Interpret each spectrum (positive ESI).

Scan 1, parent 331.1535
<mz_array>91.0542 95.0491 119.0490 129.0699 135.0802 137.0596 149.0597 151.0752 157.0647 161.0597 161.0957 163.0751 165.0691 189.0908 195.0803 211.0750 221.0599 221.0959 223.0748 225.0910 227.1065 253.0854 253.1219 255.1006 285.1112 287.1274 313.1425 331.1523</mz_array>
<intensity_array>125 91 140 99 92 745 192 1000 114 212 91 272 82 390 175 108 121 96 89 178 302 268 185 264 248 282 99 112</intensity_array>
<ion>"C7H7+" "C6H7O+" "C8H7O+" "C10H9+" "" "C8H9O2+" "C9H9O2+" "C9H11O2+" "C11H9O+" "C10H9O2+" "C11H13O+" "C10H11O2+" "C13H9+" "C12H13O2+" "C14H11O+" "C14H11O2+" "" "C16H13O+" "" "C15H13O2+" "C15H15O2+" "C16H13O3+ loss of C3H10O2" "C17H17O2+ loss of C2H6O3" "C16H15O3+ loss of C3H8O2" "C17H17O4+ loss of C2H6O" "C17H19O4+ loss of C2H4O" "C19H21O4+ loss of H2O" "C19H23O5+ precursor"</ion>
Assignment: The ion is C19H23O5+. Confidence 1.00. RT 3.7 min.

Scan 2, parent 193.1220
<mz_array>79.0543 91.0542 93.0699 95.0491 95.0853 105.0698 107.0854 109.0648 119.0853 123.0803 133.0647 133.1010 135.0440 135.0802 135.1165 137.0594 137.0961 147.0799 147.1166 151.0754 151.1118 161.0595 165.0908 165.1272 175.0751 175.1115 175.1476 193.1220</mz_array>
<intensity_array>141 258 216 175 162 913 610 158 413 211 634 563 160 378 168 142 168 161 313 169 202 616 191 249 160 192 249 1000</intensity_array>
<ion>"C6H7+" "C7H7+" "C7H9+" "C6H7O+ loss of C6H10O" "C7H11+ loss of C5H6O2" "C8H9+ loss of C4H8O2" "C8H11+ loss of C4H6O2" "C7H9O+ loss of C5H8O" "C9H11+ loss of C3H6O2" "" "C9H9O+ loss of C3H8O" "" "C8H7O2+ loss of C4H10" "" "C10H15+ loss of C2H2O2" "C8H9O2+ loss of C4H8" "C9H13O+ loss of C3H4O" "C10H11O+ loss of C2H6O" "C11H15+ loss of CH2O2" "C9H11O2+ loss of C3H6" "C10H15O+ loss of C2H2O" "" "C10H13O2+ loss of C2H4" "C11H17O+ loss of CO" "" "C12H15O+ loss of H2O" "" "C12H17O2+ precursor"</ion>
Assignment: The ion is C12H17O2+. Confidence 1.00. RT 3.7 min.

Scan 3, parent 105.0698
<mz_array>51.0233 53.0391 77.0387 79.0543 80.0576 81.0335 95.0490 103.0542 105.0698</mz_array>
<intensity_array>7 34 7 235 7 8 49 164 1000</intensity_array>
<ion>"" "C4H5+ loss of C4H4" "" "C6H7+ loss of C2H2" "" "" "" "" "C8H9+ precursor"</ion>
Assignment: The ion is C8H9+. Confidence 1.00. RT 3.7 min.

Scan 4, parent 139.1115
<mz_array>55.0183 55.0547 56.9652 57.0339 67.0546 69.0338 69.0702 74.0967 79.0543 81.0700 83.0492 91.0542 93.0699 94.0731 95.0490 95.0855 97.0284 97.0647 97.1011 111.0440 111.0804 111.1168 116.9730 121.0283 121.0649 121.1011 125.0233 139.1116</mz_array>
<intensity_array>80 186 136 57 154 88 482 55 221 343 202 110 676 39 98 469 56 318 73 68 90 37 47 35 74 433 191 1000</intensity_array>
<ion>"C3H3O+ loss of C6H12" "C4H7+ loss of C5H8O" "" "C3H5O+ loss of C6H10" "C5H7+ loss of C4H8O" "C4H5O+ loss of C5H10" "C5H9+ loss of C4H6O" "" "C6H7+ loss of C3H8O" "C6H9+ loss of C3H6O" "C5H7O+ loss of C4H8" "C7H7+ loss of C2H8O" "C7H9+ loss of C2H6O" "" "C6H7O+ loss of C3H8" "C7H11+ loss of C2H4O" "" "C6H9O+ loss of C3H6" "C7H13+ loss of C2H2O" "" "C7H11O+ loss of C2H4" "C8H15+ loss of CO" "" "" "" "" "" "C9H15O+ precursor"</ion>
Assignment: The ion is C9H15O+. Confidence 1.00. RT 3.7 min.

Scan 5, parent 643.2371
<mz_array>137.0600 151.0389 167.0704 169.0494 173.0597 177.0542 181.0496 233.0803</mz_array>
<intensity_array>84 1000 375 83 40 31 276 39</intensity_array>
<ion>"C8H9O2+" "C8H7O3+" "C9H11O3+" "C8H9O4+" "" "" "C9H9O4+" ""</ion>
Assignment: The ion is C33H39O13+. Class: Tannins. Confidence 0.97. RT 3.7 min.

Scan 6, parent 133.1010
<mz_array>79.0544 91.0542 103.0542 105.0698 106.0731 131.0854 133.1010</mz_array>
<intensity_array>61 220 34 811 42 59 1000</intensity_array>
<ion>"C6H7+ loss of C4H6" "C7H7+ loss of C3H6" "C8H7+ loss of C2H6" "C8H9+ loss of C2H4" "" "" ""</ion>
Assignment: The ion is C10H13+. Confidence 1.00. RT 3.7 min.

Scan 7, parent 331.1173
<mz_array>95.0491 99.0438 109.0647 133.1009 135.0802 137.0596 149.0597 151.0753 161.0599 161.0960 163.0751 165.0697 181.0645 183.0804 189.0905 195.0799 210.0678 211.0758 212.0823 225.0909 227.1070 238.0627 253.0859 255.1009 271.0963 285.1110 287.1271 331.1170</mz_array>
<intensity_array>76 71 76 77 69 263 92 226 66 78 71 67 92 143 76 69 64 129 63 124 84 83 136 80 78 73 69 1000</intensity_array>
<ion>"C6H7O+" "C5H7O2+" "C7H9O+" "" "" "C8H9O2+" "C9H9O2+" "C9H11O2+" "C10H9O2+" "C11H13O+" "C10H11O2+" "C13H9+" "C13H9O+" "C13H11O+" "C12H13O2+" "C14H11O+" "C14H10O2+•" "C14H11O2+" "C14H12O2+•" "C15H13O2+" "C15H15O2+" "C15H10O3+•" "C16H13O3+ loss of C2H6O3" "C16H15O3+ loss of C2H4O3" "C16H15O4+ loss of C2H4O2" "" "C17H19O4+ loss of CO2" "C18H19O6+ precursor"</ion>
Assignment: The ion is C18H19O6+. Confidence 0.98. RT 3.7 min.

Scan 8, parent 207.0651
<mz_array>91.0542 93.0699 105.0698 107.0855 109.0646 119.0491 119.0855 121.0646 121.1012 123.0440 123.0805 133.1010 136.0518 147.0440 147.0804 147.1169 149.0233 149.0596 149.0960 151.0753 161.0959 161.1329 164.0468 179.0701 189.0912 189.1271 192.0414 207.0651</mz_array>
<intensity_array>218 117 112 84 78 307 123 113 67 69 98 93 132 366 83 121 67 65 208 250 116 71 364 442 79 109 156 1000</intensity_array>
<ion>"C7H7+" "C7H9+" "C8H9+" "C8H11+ loss of C3O4" "C7H9O+ loss of C4H2O3" "C8H7O+ loss of C3H4O3" "C9H11+ loss of C2O4" "C8H9O+ loss of C3H2O3" "" "C7H7O2+ loss of C4H4O2" "" "" "C8H8O2+•" "C9H7O2+ loss of C2H4O2" "" "" "C8H5O3+ loss of C3H6O" "C9H9O2+ loss of C2H2O2" "" "C9H11O2+ loss of C2O2" "" "" "C9H8O3+•" "C10H11O3+ loss of CO" "" "" "C10H8O4+•" "C11H11O4+ precursor"</ion>
Assignment: The ion is C11H11O4+. Confidence 1.00. RT 3.7 min.

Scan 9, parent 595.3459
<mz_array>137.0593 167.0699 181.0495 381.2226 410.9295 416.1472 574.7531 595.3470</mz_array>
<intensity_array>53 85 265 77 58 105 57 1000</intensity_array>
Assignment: No confident match or formula. RT 3.8 min.

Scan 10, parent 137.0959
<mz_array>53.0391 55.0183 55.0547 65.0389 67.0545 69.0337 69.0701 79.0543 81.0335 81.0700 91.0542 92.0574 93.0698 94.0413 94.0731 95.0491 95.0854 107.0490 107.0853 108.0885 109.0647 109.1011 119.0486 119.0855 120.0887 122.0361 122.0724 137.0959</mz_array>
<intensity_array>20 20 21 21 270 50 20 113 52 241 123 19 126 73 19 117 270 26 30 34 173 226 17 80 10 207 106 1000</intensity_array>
<ion>"C4H5+ loss of C5H8O" "C3H3O+ loss of C6H10" "C4H7+ loss of C5H6O" "C5H5+ loss of C4H8O" "C5H7+ loss of C4H6O" "C4H5O+ loss of C5H8" "C5H9+ loss of C4H4O" "C6H7+ loss of C3H6O" "C5H5O+ loss of C4H8" "C6H9+ loss of C3H4O" "C7H7+ loss of C2H6O" "" "C7H9+ loss of C2H4O" "C6H6O+•" "" "C6H7O+ loss of C3H6" "C7H11+ loss of C2H2O" "C7H7O+ loss of C2H6" "C8H11+ loss of CH2O" "" "C7H9O+ loss of C2H4" "C8H13+ loss of CO" "" "C9H11+ loss of H2O" "" "" "C8H10O+•" "C9H13O+ precursor"</ion>
Assignment: The ion is C9H13O+. Confidence 1.00. RT 3.8 min.

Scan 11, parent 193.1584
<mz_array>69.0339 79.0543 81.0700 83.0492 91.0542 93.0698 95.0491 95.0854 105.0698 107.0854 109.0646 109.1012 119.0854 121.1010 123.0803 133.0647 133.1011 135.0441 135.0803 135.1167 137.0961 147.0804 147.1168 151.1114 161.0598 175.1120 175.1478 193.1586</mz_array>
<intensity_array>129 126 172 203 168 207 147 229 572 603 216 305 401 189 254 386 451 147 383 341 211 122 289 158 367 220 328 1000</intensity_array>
<ion>"C4H5O+" "C6H7+" "C6H9+" "C5H7O+" "C7H7+" "C7H9+" "C6H7O+ loss of C7H14" "C7H11+ loss of C6H10O" "C8H9+ loss of C5H12O" "C8H11+ loss of C5H10O" "C7H9O+ loss of C6H12" "C8H13+ loss of C5H8O" "C9H11+ loss of C4H10O" "" "" "" "" "" "" "C10H15+ loss of C3H6O" "C9H13O+ loss of C4H8" "" "C11H15+ loss of C2H6O" "C10H15O+ loss of C3H6" "" "" "C13H19+ loss of H2O" "C13H21O+ precursor"</ion>
Assignment: The ion is C13H21O+. Confidence 1.00. RT 3.8 min.

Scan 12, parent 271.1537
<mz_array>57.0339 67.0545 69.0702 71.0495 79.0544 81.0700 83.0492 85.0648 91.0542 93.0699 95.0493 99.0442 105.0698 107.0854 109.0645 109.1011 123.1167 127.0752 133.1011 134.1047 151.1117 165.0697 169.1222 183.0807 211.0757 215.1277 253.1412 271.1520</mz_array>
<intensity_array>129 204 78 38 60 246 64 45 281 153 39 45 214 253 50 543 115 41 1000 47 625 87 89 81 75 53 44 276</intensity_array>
<ion>"C3H5O+" "C5H7+" "C5H9+" "" "C6H7+" "C6H9+" "C5H7O+" "C5H9O+" "C7H7+" "C7H9+" "" "C5H7O2+" "C8H9+" "C8H11+" "C7H9O+" "C8H13+" "C9H15+" "C7H11O2+" "" "" "C10H15O+" "" "C10H17O2+" "C13H11O+ loss of CH12O4" "" "C11H19O4+ loss of C3H4O" "" "C14H23O5+ precursor"</ion>
Assignment: The ion is C14H23O5+. Confidence 0.99. RT 3.8 min.

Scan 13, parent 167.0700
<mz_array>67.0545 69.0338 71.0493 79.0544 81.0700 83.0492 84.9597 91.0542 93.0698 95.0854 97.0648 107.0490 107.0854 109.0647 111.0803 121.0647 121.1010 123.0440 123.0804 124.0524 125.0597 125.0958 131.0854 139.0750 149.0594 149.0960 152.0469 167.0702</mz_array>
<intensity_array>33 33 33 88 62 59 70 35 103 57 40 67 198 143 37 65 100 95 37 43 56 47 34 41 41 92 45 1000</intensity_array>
<ion>"C5H7+" "C4H5O+ loss of C5H6O2" "C4H7O+ loss of C5H4O2" "C6H7+ loss of C3H4O3" "C6H9+ loss of C3H2O3" "C5H7O+ loss of C4H4O2" "" "C7H7+ loss of C2H4O3" "C7H9+ loss of C2H2O3" "C7H11+ loss of C2O3" "C6H9O+ loss of C3H2O2" "C7H7O+ loss of C2H4O2" "" "C7H9O+ loss of C2H2O2" "C7H11O+ loss of C2O2" "C8H9O+ loss of CH2O2" "" "C7H7O2+ loss of C2H4O" "" "C7H8O2+•" "C7H9O2+ loss of C2H2O" "" "" "C8H11O2+ loss of CO" "C9H9O2+ loss of H2O" "" "C8H8O3+•" "C9H11O3+ precursor"</ion>
Assignment: The ion is C9H11O3+. Confidence 1.00. RT 3.8 min.

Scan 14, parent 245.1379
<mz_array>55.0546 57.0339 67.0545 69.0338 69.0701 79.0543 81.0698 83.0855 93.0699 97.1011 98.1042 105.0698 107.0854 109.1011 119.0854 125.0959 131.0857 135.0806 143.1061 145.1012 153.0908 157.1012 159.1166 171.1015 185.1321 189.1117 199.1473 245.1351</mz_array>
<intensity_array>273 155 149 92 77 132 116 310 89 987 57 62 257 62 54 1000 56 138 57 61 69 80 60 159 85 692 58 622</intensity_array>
<ion>"C4H7+" "C3H5O+" "C5H7+" "C4H5O+" "C5H9+" "C6H7+" "C6H9+" "C6H11+" "C7H9+" "C7H13+" "" "" "C8H11+" "C8H13+" "" "" "" "" "" "" "C9H13O2+ loss of C3H8O3" "" "" "C9H15O3+ loss of C3H6O2" "" "C9H17O4+ loss of C3H4O" "" ""</ion>
Assignment: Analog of Diethyl 2-methyl-3-oxosuccinate (CCOC(=O)C(=O)C(C)C(=O)OCC); mass difference +42.0470, +C3H6. 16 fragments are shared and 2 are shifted. Ion C12H21O5+, neutral C12H20O5. The link is tentative. RT 3.8 min.

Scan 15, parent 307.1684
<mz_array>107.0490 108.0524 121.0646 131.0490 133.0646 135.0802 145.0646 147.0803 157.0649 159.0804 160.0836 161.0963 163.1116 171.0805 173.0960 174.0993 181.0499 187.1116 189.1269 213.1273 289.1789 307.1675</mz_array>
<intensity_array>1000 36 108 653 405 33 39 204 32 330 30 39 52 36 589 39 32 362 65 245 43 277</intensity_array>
<ion>"C7H7O+" "" "C8H9O+" "C9H7O+" "C9H9O+" "" "" "C10H11O+" "" "C11H11O+" "" "" "C11H15O+" "" "C12H13O+" "" "" "C13H15O+" "C13H17O+" "C15H17O+ loss of C6H6O" "" "C21H23O2+ precursor"</ion>
Assignment: The ion is C21H23O2+. Confidence 0.98. RT 3.8 min.

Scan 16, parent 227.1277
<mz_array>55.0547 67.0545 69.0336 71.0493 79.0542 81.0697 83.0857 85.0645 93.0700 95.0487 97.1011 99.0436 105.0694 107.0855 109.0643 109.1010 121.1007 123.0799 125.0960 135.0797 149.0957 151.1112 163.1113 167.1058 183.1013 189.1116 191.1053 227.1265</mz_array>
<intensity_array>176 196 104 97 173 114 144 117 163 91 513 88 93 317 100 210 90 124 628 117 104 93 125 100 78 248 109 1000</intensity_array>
<ion>"C4H7+" "C5H7+" "C4H5O+" "C4H7O+" "C6H7+" "C6H9+" "C6H11+" "C5H9O+" "C7H9+" "C6H7O+" "C7H13+" "C5H7O2+" "C8H9+" "C8H11+" "C7H9O+" "C8H13+" "" "" "" "" "C10H13O+ loss of C2H6O3" "C10H15O+ loss of C2H4O3" "C11H15O+ loss of CH2O2 + H2O" "C10H15O2+ loss of C2H4O2" "C10H15O3+ loss of C2H4O" "C9H17O4+ loss of C3H2" "" "C12H19O4+ precursor"</ion>
Assignment: The ion is C12H19O4+. Confidence 1.00. RT 3.8 min.

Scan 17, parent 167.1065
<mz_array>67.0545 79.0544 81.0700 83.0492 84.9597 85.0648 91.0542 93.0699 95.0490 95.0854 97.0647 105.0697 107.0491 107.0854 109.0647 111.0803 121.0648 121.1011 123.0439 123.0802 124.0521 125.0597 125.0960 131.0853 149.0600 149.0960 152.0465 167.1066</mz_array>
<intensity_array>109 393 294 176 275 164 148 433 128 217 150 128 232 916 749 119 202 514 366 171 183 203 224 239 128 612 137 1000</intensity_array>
<ion>"C5H7+" "C6H7+ loss of C4H8O2" "C6H9+ loss of C4H6O2" "C5H7O+ loss of C5H8O" "" "C5H9O+ loss of C5H6O" "C7H7+ loss of C3H8O2" "C7H9+ loss of C3H6O2" "C6H7O+ loss of C4H8O" "C7H11+ loss of C3H4O2" "C6H9O+ loss of C4H6O" "C8H9+ loss of C2H6O2" "C7H7O+ loss of C3H8O" "C8H11+ loss of C2H4O2" "C7H9O+ loss of C3H6O" "C7H11O+ loss of C3H4O" "C8H9O+ loss of C2H6O" "" "C7H7O2+ loss of C3H8" "" "C7H8O2+•" "C7H9O2+ loss of C3H6" "" "C10H11+ loss of 2 H2O" "" "C10H13O+ loss of H2O" "" "C10H15O2+ precursor"</ion>
Assignment: The ion is C10H15O2+. Confidence 1.00. RT 3.8 min.

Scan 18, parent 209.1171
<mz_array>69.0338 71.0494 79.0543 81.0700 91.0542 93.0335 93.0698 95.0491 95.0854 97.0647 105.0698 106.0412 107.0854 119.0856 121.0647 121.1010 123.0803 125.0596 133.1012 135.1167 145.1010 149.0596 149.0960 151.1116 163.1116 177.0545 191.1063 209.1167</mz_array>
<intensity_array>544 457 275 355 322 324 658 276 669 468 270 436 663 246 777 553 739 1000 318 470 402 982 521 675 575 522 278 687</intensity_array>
<ion>"C4H5O+" "C4H7O+" "C6H7+" "C6H9+" "C7H7+" "C6H5O+" "C7H9+" "C6H7O+" "C7H11+" "C6H9O+" "C8H9+" "C7H6O+•" "C8H11+" "C9H11+ loss of C3H6O3" "C8H9O+ loss of C4H8O2" "" "" "C7H9O2+ loss of C5H8O" "" "C10H15+ loss of C2H2O3" "C11H13+ loss of CH2O2 + H2O" "C9H9O2+ loss of C3H8O" "C10H13O+ loss of C2H4O2" "C10H15O+ loss of C2H2O2" "C11H15O+ loss of CH2O2" "" "C12H15O2+ loss of H2O" "C12H17O3+ precursor"</ion>
Assignment: The ion is C12H17O3+. Confidence 0.99. RT 3.9 min.

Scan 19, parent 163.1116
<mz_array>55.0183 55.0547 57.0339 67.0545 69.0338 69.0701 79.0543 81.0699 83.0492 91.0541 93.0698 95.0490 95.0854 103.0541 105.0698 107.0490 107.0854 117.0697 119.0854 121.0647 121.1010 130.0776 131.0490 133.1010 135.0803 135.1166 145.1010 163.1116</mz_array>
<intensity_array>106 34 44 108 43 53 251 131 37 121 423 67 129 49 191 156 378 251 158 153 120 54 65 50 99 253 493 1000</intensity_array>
<ion>"C3H3O+" "C4H7+" "C3H5O+" "C5H7+ loss of C6H8O" "C4H5O+ loss of C7H10" "C5H9+ loss of C6H6O" "C6H7+ loss of C5H8O" "C6H9+ loss of C5H6O" "C5H7O+ loss of C6H8" "C7H7+ loss of C4H8O" "C7H9+ loss of C4H6O" "C6H7O+ loss of C5H8" "C7H11+ loss of C4H4O" "C8H7+ loss of C3H8O" "C8H9+ loss of C3H6O" "C7H7O+ loss of C4H8" "C8H11+ loss of C3H4O" "C9H9+ loss of C2H6O" "C9H11+ loss of C2H4O" "C8H9O+ loss of C3H6" "" "C10H10+•" "" "" "" "C10H15+ loss of CO" "C11H13+ loss of H2O" "C11H15O+ precursor"</ion>
Assignment: Level 3: related to the [M+H-2H2O]+ ion of Dihydrojasmonic Acid, CCCCCC1C(=O)CCC1CC(=O)O, with -CH2 (-14.0157 Da). (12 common, 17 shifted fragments) That gives C11H15O+. The formula is firmer than the structure. Possibly an in-source product of scan 18. RT 3.9 min.

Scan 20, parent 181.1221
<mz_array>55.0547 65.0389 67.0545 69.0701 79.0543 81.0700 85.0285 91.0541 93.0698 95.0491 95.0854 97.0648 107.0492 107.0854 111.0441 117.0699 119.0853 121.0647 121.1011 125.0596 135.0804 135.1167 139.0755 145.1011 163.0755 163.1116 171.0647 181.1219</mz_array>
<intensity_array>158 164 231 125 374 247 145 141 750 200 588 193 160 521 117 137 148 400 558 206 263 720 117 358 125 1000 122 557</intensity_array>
<ion>"C4H7+" "C5H5+" "C5H7+" "C5H9+" "C6H7+" "C6H9+" "C4H5O2+ loss of C7H12" "C7H7+ loss of C4H10O2" "C7H9+ loss of C4H8O2" "C6H7O+ loss of C5H10O" "C7H11+ loss of C4H6O2" "C6H9O+ loss of C5H8O" "C7H7O+ loss of C4H10O" "C8H11+ loss of C3H6O2" "C6H7O2+ loss of C5H10" "C9H9+ loss of C2H8O2" "C9H11+ loss of C2H6O2" "C8H9O+ loss of C3H8O" "" "C7H9O2+ loss of C4H8" "" "C10H15+ loss of CH2O2" "C8H11O2+ loss of C3H6" "C11H13+ loss of 2 H2O" "" "C11H15O+ loss of H2O" "" "C11H17O2+ precursor"</ion>
Assignment: Likely formula C11H16O2 ([M+H]+, ion C11H17O2+). Confidence 0.91. RT 3.9 min.

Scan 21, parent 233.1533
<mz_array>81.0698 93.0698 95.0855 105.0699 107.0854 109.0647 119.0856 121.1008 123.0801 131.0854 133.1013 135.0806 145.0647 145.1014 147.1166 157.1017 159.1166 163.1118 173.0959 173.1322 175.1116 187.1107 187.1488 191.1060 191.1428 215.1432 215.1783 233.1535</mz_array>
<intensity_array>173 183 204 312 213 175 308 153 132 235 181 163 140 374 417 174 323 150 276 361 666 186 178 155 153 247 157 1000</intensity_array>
<ion>"C6H9+" "C7H9+" "C7H11+" "C8H9+" "C8H11+" "C7H9O+" "C9H11+" "" "" "C10H11+" "" "" "C10H9O+ loss of C5H12O" "C11H13+ loss of C4H8O2" "C11H15+ loss of C4H6O2" "C12H13+ loss of C3H8O2" "C12H15+ loss of C3H6O2" "C11H15O+ loss of C4H6O" "C12H13O+ loss of C3H8O" "C13H17+ loss of C2H4O2" "C12H15O+ loss of C3H6O" "C13H15O+ loss of C2H6O" "C14H19+ loss of CH2O2" "C12H15O2+ loss of C3H6" "C13H19O+ loss of C2H2O" "C15H19O+ loss of H2O" "" "C15H21O2+ precursor"</ion>
Assignment: The ion is C15H21O2+. Confidence 1.00. RT 3.9 min.

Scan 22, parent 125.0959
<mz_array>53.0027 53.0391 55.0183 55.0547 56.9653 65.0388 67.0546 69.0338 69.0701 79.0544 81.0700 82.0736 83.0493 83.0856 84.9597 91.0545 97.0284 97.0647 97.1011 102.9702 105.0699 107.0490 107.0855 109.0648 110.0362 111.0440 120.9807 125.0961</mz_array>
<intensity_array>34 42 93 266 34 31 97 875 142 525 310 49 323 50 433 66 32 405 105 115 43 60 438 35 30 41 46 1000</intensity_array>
<ion>"" "C4H5+ loss of C4H8O" "C3H3O+ loss of C5H10" "C4H7+ loss of C4H6O" "" "" "C5H7+ loss of C3H6O" "C4H5O+ loss of C4H8" "C5H9+ loss of C3H4O" "C6H7+ loss of C2H6O" "C6H9+ loss of C2H4O" "" "C5H7O+ loss of C3H6" "C6H11+ loss of C2H2O" "" "C7H7+ loss of CH6O" "" "C6H9O+ loss of C2H4" "C7H13+ loss of CO" "" "" "" "C8H11+ loss of H2O" "" "" "" "" ""</ion>
Assignment: The ion is C8H13O+. Confidence 1.00. RT 3.9 min.

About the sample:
Sample origin: Homo sapiens
Acquired on: Q Exactive
Run details: time: visit 2; material: stool; method: C18 reverse phase, positive mode, Q Exactive; treatment: sleep restriction/sleep loss; extract: ethanol-water (9:1)
Study: ONR Primary - Stool
